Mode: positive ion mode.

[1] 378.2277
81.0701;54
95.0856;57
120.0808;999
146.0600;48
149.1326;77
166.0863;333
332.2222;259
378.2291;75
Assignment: Likely formula C21H31NO5 ([M+H]+, ion C21H32NO5+). Likely class: Carboxylic acids and derivatives. Confidence 0.97. tR 586 s.
Peak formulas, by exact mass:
378.2291 = precursor
332.2222 = C20H30NO3+ loss of CH2O2
166.0863 = C9H12NO2+
149.1326 = C11H17+
146.0600 = C9H8NO+
120.0808 = C8H10N+
95.0856 = C7H11+
81.0701 = C6H9+

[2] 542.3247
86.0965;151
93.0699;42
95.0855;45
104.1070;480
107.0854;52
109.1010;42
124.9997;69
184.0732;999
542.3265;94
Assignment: [M+H]+ of LPC 20:5, C28H48NO7P (rule-based lipid annotation). tR 588 s.
Peak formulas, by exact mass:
542.3265 = precursor
184.0732 = C5H15NO4P+
124.9997 = C2H6O4P+
109.1010 = C8H13+
107.0854 = C8H11+
104.1070 = C5H14NO+
95.0855 = C7H11+
93.0699 = C7H9+
86.0965 = C5H12N+

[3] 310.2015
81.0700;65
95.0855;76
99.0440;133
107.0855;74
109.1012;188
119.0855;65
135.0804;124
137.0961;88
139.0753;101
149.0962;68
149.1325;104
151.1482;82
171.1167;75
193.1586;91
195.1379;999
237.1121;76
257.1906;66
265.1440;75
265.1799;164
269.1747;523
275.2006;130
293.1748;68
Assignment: The ion is C17H28NO4+. Confidence 0.99. tR 590 s.
Peak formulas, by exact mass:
293.1748 = C17H25O4+ loss of NH3
269.1747 = C15H25O4+ loss of C2H3N
265.1799 = C16H25O3+ loss of CH3NO
265.1440 = C15H21O4+ loss of C2H7N
237.1121 = C13H17O4+ loss of C4H11N
195.1379 = C12H19O2+ loss of C5H9NO2
193.1586 = C13H21O+ loss of C4H7NO3
151.1482 = C11H19+ loss of C6H9NO4
149.1325 = C11H17+ loss of C6H11NO4
149.0962 = C10H13O+ loss of C7H15NO3
139.0753 = C8H11O2+ loss of C9H17NO2
137.0961 = C9H13O+ loss of C8H15NO3
119.0855 = C9H11+ loss of C8H17NO4
109.1012 = C8H13+
107.0855 = C8H11+
99.0440 = C5H7O2+
95.0855 = C7H11+
81.0700 = C6H9+

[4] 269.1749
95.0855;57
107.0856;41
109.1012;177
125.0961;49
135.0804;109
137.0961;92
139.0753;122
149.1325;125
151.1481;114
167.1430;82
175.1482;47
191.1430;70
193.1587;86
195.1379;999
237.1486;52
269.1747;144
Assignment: The ion is C15H25O4+. Confidence 1.00. tR 590 s.
Peak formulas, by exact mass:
269.1747 = precursor
237.1486 = C14H21O3+ loss of CH4O
195.1379 = C12H19O2+ loss of C3H6O2
193.1587 = C13H21O+ loss of C2H4O3
191.1430 = C13H19O+ loss of C2H6O3
175.1482 = C13H19+ loss of C2H6O4
167.1430 = C11H19O+ loss of C4H6O3
151.1481 = C11H19+ loss of C4H6O4
149.1325 = C11H17+ loss of C4H8O4
139.0753 = C8H11O2+ loss of C7H14O2
137.0961 = C9H13O+ loss of C6H12O3
125.0961 = C8H13O+ loss of C7H12O3
109.1012 = C8H13+ loss of C7H12O4
107.0856 = C8H11+ loss of C7H14O4
95.0855 = C7H11+ loss of C8H14O4

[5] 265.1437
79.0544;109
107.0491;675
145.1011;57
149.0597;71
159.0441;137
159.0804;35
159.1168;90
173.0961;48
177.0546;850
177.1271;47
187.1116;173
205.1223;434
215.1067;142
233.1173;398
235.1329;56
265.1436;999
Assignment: The ion is C15H21O4+. Confidence 1.00. tR 590 s.
Peak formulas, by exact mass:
265.1436 = precursor
235.1329 = C14H19O3+ loss of CH2O
233.1173 = C14H17O3+ loss of CH4O
215.1067 = C14H15O2+ loss of CH6O2
205.1223 = C13H17O2+ loss of C2H4O2
187.1116 = C13H15O+ loss of C2H6O3
177.1271 = C12H17O+ loss of C3H4O3
177.0546 = C10H9O3+ loss of C5H12O
173.0961 = C12H13O+ loss of C3H8O3
159.1168 = C12H15+ loss of C3H6O4
159.0804 = C11H11O+ loss of C4H10O3
149.0597 = C9H9O2+ loss of C6H12O2
145.1011 = C11H13+ loss of C4H8O4
107.0491 = C7H7O+ loss of C8H14O3
79.0544 = C6H7+ loss of C9H14O4

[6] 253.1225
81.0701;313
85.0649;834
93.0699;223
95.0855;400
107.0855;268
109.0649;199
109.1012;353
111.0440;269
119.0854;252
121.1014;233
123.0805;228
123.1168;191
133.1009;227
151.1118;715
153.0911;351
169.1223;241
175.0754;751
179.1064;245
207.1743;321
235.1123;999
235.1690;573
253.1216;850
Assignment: The ion is C17H17O2+. Confidence 1.00. tR 591 s.
Peak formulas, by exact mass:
253.1216 = precursor
235.1123 = C17H15O+ loss of H2O
175.0754 = C11H11O2+ loss of C6H6
153.0911 = C9H13O2+ loss of C8H4
133.1009 = C10H13+ loss of C7H4O2
123.0805 = C8H11O+ loss of C9H6O
119.0854 = C9H11+ loss of C8H6O2
111.0440 = C6H7O2+ loss of C11H10
109.0649 = C7H9O+ loss of C10H8O
107.0855 = C8H11+ loss of C9H6O2
95.0855 = C7H11+ loss of C10H6O2
93.0699 = C7H9+ loss of C10H8O2
85.0649 = C5H9O+ loss of C12H8O
81.0701 = C6H9+ loss of C11H8O2

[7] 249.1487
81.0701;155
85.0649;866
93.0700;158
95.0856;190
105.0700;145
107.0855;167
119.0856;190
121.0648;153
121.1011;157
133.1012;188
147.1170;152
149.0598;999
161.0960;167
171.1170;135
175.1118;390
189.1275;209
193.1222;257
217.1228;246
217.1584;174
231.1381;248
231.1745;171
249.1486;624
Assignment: The ion is C15H21O3+. Confidence 1.00. tR 593 s.
Peak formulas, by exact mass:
249.1486 = precursor
231.1381 = C15H19O2+ loss of H2O
217.1228 = C14H17O2+ loss of CH4O
193.1222 = C12H17O2+ loss of C3H4O
189.1275 = C13H17O+ loss of C2H4O2
175.1118 = C12H15O+ loss of C3H6O2
171.1170 = C13H15+ loss of C2H6O3
161.0960 = C11H13O+ loss of C4H8O2
149.0598 = C9H9O2+ loss of C6H12O
147.1170 = C11H15+ loss of C4H6O3
133.1012 = C10H13+ loss of C5H8O3
121.0648 = C8H9O+ loss of C7H12O2
119.0856 = C9H11+ loss of C6H10O3
107.0855 = C8H11+ loss of C7H10O3
105.0700 = C8H9+ loss of C7H12O3
95.0856 = C7H11+ loss of C8H10O3
93.0700 = C7H9+ loss of C8H12O3
85.0649 = C5H9O+ loss of C10H12O2
81.0701 = C6H9+ loss of C9H12O3

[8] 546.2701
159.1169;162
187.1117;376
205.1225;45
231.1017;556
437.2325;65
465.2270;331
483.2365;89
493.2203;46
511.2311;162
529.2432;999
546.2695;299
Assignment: Likely formula C29H36O9 ([M+NH4]+, ion C29H40NO9+). Confidence 0.82. tR 593 s.
Peak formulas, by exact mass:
546.2695 = precursor
529.2432 = C29H37O9+ loss of NH3
511.2311 = C29H35O8+ loss of H2O + NH3
493.2203 = C29H33O7+ loss of 2 H2O + NH3
483.2365 = C28H35O7+ loss of CH5NO2
465.2270 = C28H33O6+ loss of CH7NO3
437.2325 = C27H33O5+ loss of C2H7NO4
231.1017 = C14H15O3+
205.1225 = C13H17O2+
187.1117 = C13H15O+
159.1169 = C12H15+

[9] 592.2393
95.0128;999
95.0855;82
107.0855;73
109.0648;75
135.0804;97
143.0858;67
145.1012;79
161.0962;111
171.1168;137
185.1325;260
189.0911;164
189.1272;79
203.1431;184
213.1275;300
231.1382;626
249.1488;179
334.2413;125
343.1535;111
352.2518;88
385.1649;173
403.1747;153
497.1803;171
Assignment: Likely formula C29H34O12 ([M+NH4]+, ion C29H38NO12+). Likely class: Prenol lipids. Confidence 1.00. tR 596 s.
Peak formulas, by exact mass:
497.1803 = C27H29O9+ loss of C2H9NO3
403.1747 = C22H27O7+ loss of C7H11NO5
385.1649 = C22H25O6+
343.1535 = C20H23O5+
249.1488 = C15H21O3+
231.1382 = C15H19O2+
213.1275 = C15H17O+
203.1431 = C14H19O+
189.1272 = C13H17O+
189.0911 = C12H13O2+
185.1325 = C14H17+
171.1168 = C13H15+
161.0962 = C11H13O+
145.1012 = C11H13+
143.0858 = C11H11+
109.0648 = C7H9O+
107.0855 = C8H11+
95.0855 = C7H11+
95.0128 = C5H3O2+

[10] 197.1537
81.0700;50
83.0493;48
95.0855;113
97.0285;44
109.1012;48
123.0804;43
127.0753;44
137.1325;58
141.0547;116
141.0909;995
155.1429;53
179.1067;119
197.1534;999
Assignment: The ion is C12H21O2+. Confidence 1.00. tR 597 s.
Peak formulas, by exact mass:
197.1534 = precursor
155.1429 = C10H19O+ loss of C2H2O
141.0909 = C8H13O2+ loss of C4H8
137.1325 = C10H17+ loss of C2H4O2
127.0753 = C7H11O2+ loss of C5H10
123.0804 = C8H11O+ loss of C4H10O
109.1012 = C8H13+ loss of C4H8O2
97.0285 = C5H5O2+ loss of C7H16
95.0855 = C7H11+ loss of C5H10O2
83.0493 = C5H7O+ loss of C7H14O
81.0700 = C6H9+ loss of C6H12O2

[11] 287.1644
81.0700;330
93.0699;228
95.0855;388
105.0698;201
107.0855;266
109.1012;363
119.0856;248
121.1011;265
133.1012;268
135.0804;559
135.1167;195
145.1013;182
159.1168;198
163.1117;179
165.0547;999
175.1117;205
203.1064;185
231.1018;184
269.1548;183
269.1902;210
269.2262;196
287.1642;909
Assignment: The ion is C18H23O3+. Confidence 0.98. tR 598 s.
Peak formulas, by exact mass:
287.1642 = precursor
231.1018 = C14H15O3+ loss of C4H8
203.1064 = C13H15O2+ loss of C5H8O
175.1117 = C12H15O+ loss of C6H8O2
165.0547 = C9H9O3+ loss of C9H14
163.1117 = C11H15O+ loss of C7H8O2
159.1168 = C12H15+ loss of C6H8O3
145.1013 = C11H13+ loss of C7H10O3
135.1167 = C10H15+ loss of C8H8O3
133.1012 = C10H13+ loss of C8H10O3
119.0856 = C9H11+ loss of C9H12O3
109.1012 = C8H13+ loss of C10H10O3
107.0855 = C8H11+ loss of C10H12O3
105.0698 = C8H9+ loss of C10H14O3
95.0855 = C7H11+ loss of C11H12O3
93.0699 = C7H9+ loss of C11H14O3
81.0700 = C6H9+

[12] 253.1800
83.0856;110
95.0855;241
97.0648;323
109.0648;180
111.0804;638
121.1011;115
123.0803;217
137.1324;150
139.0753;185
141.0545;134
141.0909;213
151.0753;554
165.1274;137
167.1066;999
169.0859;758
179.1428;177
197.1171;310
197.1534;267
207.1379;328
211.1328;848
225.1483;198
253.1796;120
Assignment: Likely formula C15H24O3 ([M+H]+, ion C15H25O3+). Confidence 0.73. tR 598 s.
Peak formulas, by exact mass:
253.1796 = precursor
225.1483 = C13H21O3+ loss of C2H4
211.1328 = C12H19O3+ loss of C3H6
207.1379 = C13H19O2+ loss of C2H6O
197.1534 = C12H21O2+ loss of C3H4O
197.1171 = C11H17O3+ loss of C4H8
179.1428 = C12H19O+ loss of C3H6O2
169.0859 = C9H13O3+ loss of C6H12
167.1066 = C10H15O2+ loss of C5H10O
165.1274 = C11H17O+ loss of C4H8O2
151.0753 = C9H11O2+ loss of C6H14O
141.0909 = C8H13O2+ loss of C7H12O
141.0545 = C7H9O3+ loss of C8H16
139.0753 = C8H11O2+ loss of C7H14O
137.1324 = C10H17+ loss of C5H8O3
123.0803 = C8H11O+ loss of C7H14O2
111.0804 = C7H11O+ loss of C8H14O2
109.0648 = C7H9O+ loss of C8H16O2
97.0648 = C6H9O+ loss of C9H16O2
95.0855 = C7H11+ loss of C8H14O3
83.0856 = C6H11+ loss of C9H14O3

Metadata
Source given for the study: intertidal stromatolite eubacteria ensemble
Mass spectrometer: Q Exactive
Study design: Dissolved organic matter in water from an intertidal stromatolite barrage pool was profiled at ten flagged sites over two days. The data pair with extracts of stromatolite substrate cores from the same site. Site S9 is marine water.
Site: S5
Setting: stromatolite barrage pool
Material: pool water (dissolved organic matter)
Method: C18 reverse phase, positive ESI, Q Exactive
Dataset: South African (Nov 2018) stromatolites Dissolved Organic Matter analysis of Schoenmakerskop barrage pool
